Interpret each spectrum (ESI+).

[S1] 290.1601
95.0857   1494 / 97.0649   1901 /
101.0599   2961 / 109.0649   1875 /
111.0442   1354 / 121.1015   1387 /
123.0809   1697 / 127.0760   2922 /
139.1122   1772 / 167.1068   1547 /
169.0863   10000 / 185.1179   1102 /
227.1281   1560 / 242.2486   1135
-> C13H24NO6+; most likely C13H20O6 as [M+NH4]+. No structure assigned. Retention 275 s.
Annotated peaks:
95.0857 C7H11+
97.0649 C6H9O+
101.0599 C5H9O2+
109.0649 C7H9O+
111.0442 C6H7O2+
121.1015 C9H13+
127.0760 C7H11O2+
139.1122 C9H15O+
167.1068 C10H15O2+
169.0863 C9H13O3+
185.1179 C10H17O3+
227.1281 C12H19O4+ (CH5NO2 lost)

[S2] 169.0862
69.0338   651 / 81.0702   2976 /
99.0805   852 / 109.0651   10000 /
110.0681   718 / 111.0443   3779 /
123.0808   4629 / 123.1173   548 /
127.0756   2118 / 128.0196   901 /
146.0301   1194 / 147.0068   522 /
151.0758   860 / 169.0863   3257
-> Ion formula C9H13O3+; adduct and structure open. Retention 305 s.
Annotated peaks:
69.0338 C4H5O+
81.0702 C6H9+ (C3H4O3 lost)
99.0805 C6H11O+ (C3H2O2 lost)
109.0651 C7H9O+ (C2H4O2 lost)
111.0443 C6H7O2+ (C3H6O lost)
127.0756 C7H11O2+ (C2H2O lost)
151.0758 C9H11O2+ (H2O lost)
169.0863 precursor

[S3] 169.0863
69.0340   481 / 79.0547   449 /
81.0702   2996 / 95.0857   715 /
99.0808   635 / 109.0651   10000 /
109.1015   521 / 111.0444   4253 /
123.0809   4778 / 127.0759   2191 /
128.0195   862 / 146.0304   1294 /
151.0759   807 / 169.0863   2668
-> Ion formula C9H13O3+; adduct and structure open. Retention 299 s.
Annotated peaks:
69.0340 C4H5O+
79.0547 C6H7+ (C3H6O3 lost)
81.0702 C6H9+ (C3H4O3 lost)
95.0857 C7H11+ (C2H2O3 lost)
99.0808 C6H11O+ (C3H2O2 lost)
109.0651 C7H9O+ (C2H4O2 lost)
111.0444 C6H7O2+ (C3H6O lost)
127.0759 C7H11O2+ (C2H2O lost)
151.0759 C9H11O2+ (H2O lost)
169.0863 precursor

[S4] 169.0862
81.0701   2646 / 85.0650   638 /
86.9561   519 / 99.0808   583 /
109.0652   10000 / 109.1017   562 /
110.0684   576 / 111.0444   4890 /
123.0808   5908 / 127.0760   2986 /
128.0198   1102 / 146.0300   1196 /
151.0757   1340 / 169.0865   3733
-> Ion formula C9H13O3+; adduct and structure open. Retention 282 s.
Annotated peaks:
81.0701 C6H9+ (C3H4O3 lost)
85.0650 C5H9O+ (C4H4O2 lost)
99.0808 C6H11O+ (C3H2O2 lost)
109.0652 C7H9O+ (C2H4O2 lost)
111.0444 C6H7O2+ (C3H6O lost)
127.0760 C7H11O2+ (C2H2O lost)
151.0757 C9H11O2+ (H2O lost)
169.0865 precursor

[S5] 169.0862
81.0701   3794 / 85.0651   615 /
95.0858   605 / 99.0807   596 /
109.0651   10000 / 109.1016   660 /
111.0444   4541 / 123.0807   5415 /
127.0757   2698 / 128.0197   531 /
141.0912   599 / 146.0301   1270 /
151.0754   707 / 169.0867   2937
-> Ion formula C9H13O3+; adduct and structure open. Retention 266 s.
Annotated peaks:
81.0701 C6H9+ (C3H4O3 lost)
85.0651 C5H9O+ (C4H4O2 lost)
95.0858 C7H11+ (C2H2O3 lost)
99.0807 C6H11O+ (C3H2O2 lost)
109.0651 C7H9O+ (C2H4O2 lost)
111.0444 C6H7O2+ (C3H6O lost)
127.0757 C7H11O2+ (C2H2O lost)
141.0912 C8H13O2+ (CO lost)
151.0754 C9H11O2+ (H2O lost)
169.0867 precursor

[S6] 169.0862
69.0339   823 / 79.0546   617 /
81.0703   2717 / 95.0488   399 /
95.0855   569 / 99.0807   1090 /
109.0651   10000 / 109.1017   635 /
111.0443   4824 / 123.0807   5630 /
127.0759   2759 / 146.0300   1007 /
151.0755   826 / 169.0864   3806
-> Ion formula C9H13O3+; adduct and structure open. Retention 277 s.
Annotated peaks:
69.0339 C4H5O+
79.0546 C6H7+ (C3H6O3 lost)
81.0703 C6H9+ (C3H4O3 lost)
95.0855 C7H11+ (C2H2O3 lost)
99.0807 C6H11O+ (C3H2O2 lost)
109.0651 C7H9O+ (C2H4O2 lost)
111.0443 C6H7O2+ (C3H6O lost)
127.0759 C7H11O2+ (C2H2O lost)
151.0755 C9H11O2+ (H2O lost)
169.0864 precursor

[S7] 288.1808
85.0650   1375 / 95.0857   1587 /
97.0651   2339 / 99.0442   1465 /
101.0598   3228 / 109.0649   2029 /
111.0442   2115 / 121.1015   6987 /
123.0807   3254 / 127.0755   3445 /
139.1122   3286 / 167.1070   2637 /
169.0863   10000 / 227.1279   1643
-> Ion formula C14H26NO5+; adduct and structure open. Retention 267 s.
Annotated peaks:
85.0650 C5H9O+
95.0857 C7H11+
97.0651 C6H9O+
99.0442 C5H7O2+
101.0598 C5H9O2+
109.0649 C7H9O+
111.0442 C6H7O2+
121.1015 C9H13+
127.0755 C7H11O2+
139.1122 C9H15O+
167.1070 C10H15O2+
169.0863 C9H13O3+
227.1279 C12H19O4+ (C2H7NO lost)

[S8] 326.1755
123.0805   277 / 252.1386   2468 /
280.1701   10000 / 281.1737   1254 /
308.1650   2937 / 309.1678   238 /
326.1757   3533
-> Ion formula C20H24NO3+; adduct and structure open. Retention 278 s.
Annotated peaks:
252.1386 C17H18NO+ (C3H6O2 lost)
280.1701 C19H22NO+ (CH2O2 lost)
308.1650 C20H22NO2+ (H2O lost)
326.1757 precursor

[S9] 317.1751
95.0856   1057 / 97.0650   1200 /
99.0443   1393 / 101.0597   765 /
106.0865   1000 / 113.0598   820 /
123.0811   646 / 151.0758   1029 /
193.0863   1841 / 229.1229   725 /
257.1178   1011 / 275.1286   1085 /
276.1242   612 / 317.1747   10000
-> Ion formula C19H25O4+; adduct and structure open. Retention 306 s.
Annotated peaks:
95.0856 C7H11+
97.0650 C6H9O+
99.0443 C5H7O2+
101.0597 C5H9O2+
113.0598 C6H9O2+
151.0758 C9H11O2+
193.0863 C11H13O3+
229.1229 C15H17O2+ (C4H8O2 lost)
257.1178 C16H17O3+ (C3H8O lost)
275.1286 C16H19O4+ (C3H6 lost)
317.1747 precursor

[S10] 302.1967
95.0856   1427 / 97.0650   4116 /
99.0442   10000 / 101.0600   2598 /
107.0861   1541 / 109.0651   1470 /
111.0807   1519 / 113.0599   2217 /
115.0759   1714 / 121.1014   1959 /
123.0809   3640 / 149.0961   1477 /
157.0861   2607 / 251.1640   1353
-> C15H28NO5+; most likely C15H24O5 as [M+NH4]+. No structure assigned. Retention 264 s.
Annotated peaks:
95.0856 C7H11+
97.0650 C6H9O+
99.0442 C5H7O2+
101.0600 C5H9O2+
107.0861 C8H11+
109.0651 C7H9O+
111.0807 C7H11O+
113.0599 C6H9O2+
115.0759 C6H11O2+
121.1014 C9H13+
149.0961 C10H13O+
157.0861 C8H13O3+

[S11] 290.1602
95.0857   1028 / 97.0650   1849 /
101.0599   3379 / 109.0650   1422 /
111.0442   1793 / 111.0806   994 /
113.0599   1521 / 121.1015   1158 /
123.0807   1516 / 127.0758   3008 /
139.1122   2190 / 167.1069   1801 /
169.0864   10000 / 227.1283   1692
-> C13H24NO6+; most likely C13H20O6 as [M+NH4]+. No structure assigned. Retention 284 s.
Annotated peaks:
95.0857 C7H11+
97.0650 C6H9O+
101.0599 C5H9O2+
109.0650 C7H9O+
111.0442 C6H7O2+
111.0806 C7H11O+
113.0599 C6H9O2+
121.1015 C9H13+
127.0758 C7H11O2+
139.1122 C9H15O+
167.1069 C10H15O2+
169.0864 C9H13O3+
227.1283 C12H19O4+ (CH5NO2 lost)

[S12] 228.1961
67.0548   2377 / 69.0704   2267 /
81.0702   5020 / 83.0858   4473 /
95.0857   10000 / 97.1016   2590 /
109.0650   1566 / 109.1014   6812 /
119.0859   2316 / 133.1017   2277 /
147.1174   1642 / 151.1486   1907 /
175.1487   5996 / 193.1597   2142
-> Ion formula C13H26NO2+; adduct and structure open. Retention 260 s.
Annotated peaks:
67.0548 C5H7+
69.0704 C5H9+
81.0702 C6H9+
83.0858 C6H11+
95.0857 C7H11+
97.1016 C7H13+
109.0650 C7H9O+
109.1014 C8H13+
119.0859 C9H11+
133.1017 C10H13+ (C3H13NO2 lost)
147.1174 C11H15+ (C2H11NO2 lost)
151.1486 C11H19+ (C2H7NO2 lost)
175.1487 C13H19+ (2 H2O + NH3 lost)
193.1597 C13H21O+ (H2O + NH3 lost)

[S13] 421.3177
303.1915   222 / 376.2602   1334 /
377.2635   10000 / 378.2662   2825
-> Unknown. Retention 294 s.

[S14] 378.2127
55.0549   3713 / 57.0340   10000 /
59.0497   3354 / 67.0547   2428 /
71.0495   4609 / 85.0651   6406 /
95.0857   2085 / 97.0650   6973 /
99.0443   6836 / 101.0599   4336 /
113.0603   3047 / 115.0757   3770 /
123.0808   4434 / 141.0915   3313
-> Ion formula C17H32NO8+; adduct and structure open. Retention 302 s.
Annotated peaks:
55.0549 C4H7+
57.0340 C3H5O+
59.0497 C3H7O+
67.0547 C5H7+
71.0495 C4H7O+
85.0651 C5H9O+
95.0857 C7H11+
97.0650 C6H9O+
99.0443 C5H7O2+
101.0599 C5H9O2+
113.0603 C6H9O2+
115.0757 C6H11O2+
141.0915 C8H13O2+
Chance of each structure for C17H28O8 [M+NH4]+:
C(OCC(COCC1CO1)(COCC1CO1)COCC1CO1)C1CO1 (0.23)
other (0.77)

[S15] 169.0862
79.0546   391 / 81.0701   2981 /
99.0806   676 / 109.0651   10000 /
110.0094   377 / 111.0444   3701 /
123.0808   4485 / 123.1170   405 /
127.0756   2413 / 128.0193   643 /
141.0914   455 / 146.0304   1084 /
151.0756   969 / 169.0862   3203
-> Ion formula C9H13O3+; adduct and structure open. Retention 272 s.
Annotated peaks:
81.0701 C6H9+ (C3H4O3 lost)
99.0806 C6H11O+ (C3H2O2 lost)
109.0651 C7H9O+ (C2H4O2 lost)
111.0444 C6H7O2+ (C3H6O lost)
127.0756 C7H11O2+ (C2H2O lost)
141.0914 C8H13O2+ (CO lost)
151.0756 C9H11O2+ (H2O lost)
169.0862 precursor

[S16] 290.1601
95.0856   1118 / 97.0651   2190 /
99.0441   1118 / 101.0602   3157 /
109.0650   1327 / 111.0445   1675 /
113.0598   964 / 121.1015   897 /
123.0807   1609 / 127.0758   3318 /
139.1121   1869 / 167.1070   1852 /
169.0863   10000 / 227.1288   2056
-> C13H24NO6+; most likely C13H20O6 as [M+NH4]+. No structure assigned. Retention 291 s.
Annotated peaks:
95.0856 C7H11+
97.0651 C6H9O+
99.0441 C5H7O2+
101.0602 C5H9O2+
109.0650 C7H9O+
111.0445 C6H7O2+
113.0598 C6H9O2+
121.1015 C9H13+
127.0758 C7H11O2+
139.1121 C9H15O+
167.1070 C10H15O2+
169.0863 C9H13O3+
227.1288 C12H19O4+ (CH5NO2 lost)

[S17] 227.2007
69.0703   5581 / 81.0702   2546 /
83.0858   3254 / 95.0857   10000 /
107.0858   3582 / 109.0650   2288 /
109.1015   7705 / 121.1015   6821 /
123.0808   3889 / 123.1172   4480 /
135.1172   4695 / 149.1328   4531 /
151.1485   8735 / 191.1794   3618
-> Ion formula C14H27O2+; adduct and structure open. Retention 303 s.
Annotated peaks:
69.0703 C5H9+
81.0702 C6H9+
83.0858 C6H11+
95.0857 C7H11+
107.0858 C8H11+
109.0650 C7H9O+
109.1015 C8H13+
121.1015 C9H13+
123.1172 C9H15+
149.1328 C11H17+ (C3H10O2 lost)
151.1485 C11H19+ (C3H8O2 lost)
191.1794 C14H23+ (2 H2O lost)

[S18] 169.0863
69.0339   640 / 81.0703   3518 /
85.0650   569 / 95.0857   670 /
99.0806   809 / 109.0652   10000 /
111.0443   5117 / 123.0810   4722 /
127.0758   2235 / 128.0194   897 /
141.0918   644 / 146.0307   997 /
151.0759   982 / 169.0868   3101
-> Ion formula C9H13O3+; adduct and structure open. Retention 287 s.
Annotated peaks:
69.0339 C4H5O+
81.0703 C6H9+ (C3H4O3 lost)
85.0650 C5H9O+ (C4H4O2 lost)
95.0857 C7H11+ (C2H2O3 lost)
99.0806 C6H11O+ (C3H2O2 lost)
109.0652 C7H9O+ (C2H4O2 lost)
111.0443 C6H7O2+ (C3H6O lost)
127.0758 C7H11O2+ (C2H2O lost)
141.0918 C8H13O2+ (CO lost)
151.0759 C9H11O2+ (H2O lost)
169.0868 precursor

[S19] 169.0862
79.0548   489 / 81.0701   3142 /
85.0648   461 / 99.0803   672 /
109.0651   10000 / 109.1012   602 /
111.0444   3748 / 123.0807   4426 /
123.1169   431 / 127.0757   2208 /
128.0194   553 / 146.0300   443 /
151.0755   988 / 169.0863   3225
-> Ion formula C9H13O3+; adduct and structure open. Retention 259 s.
Annotated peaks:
79.0548 C6H7+ (C3H6O3 lost)
81.0701 C6H9+ (C3H4O3 lost)
85.0648 C5H9O+ (C4H4O2 lost)
99.0803 C6H11O+ (C3H2O2 lost)
109.0651 C7H9O+ (C2H4O2 lost)
111.0444 C6H7O2+ (C3H6O lost)
127.0757 C7H11O2+ (C2H2O lost)
151.0755 C9H11O2+ (H2O lost)
169.0863 precursor

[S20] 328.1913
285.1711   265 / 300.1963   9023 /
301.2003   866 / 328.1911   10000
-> Ion formula C20H26NO3+; adduct and structure open. Retention 267 s.
Annotated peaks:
300.1963 C19H26NO2+ (CO lost)
328.1911 precursor

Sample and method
Sample origin: Homo sapiens
Mass spectrometer: Q Exactive
Study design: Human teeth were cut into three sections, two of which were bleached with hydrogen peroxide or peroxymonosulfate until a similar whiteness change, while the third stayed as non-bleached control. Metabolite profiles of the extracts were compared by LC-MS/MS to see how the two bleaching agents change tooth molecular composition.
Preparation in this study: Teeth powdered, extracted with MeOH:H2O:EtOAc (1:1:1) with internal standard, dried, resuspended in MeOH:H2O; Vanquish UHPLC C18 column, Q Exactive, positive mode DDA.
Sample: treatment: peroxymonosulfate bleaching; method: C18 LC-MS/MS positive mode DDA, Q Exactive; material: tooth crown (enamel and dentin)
Title: phase 3 300 human teeth samples
Repository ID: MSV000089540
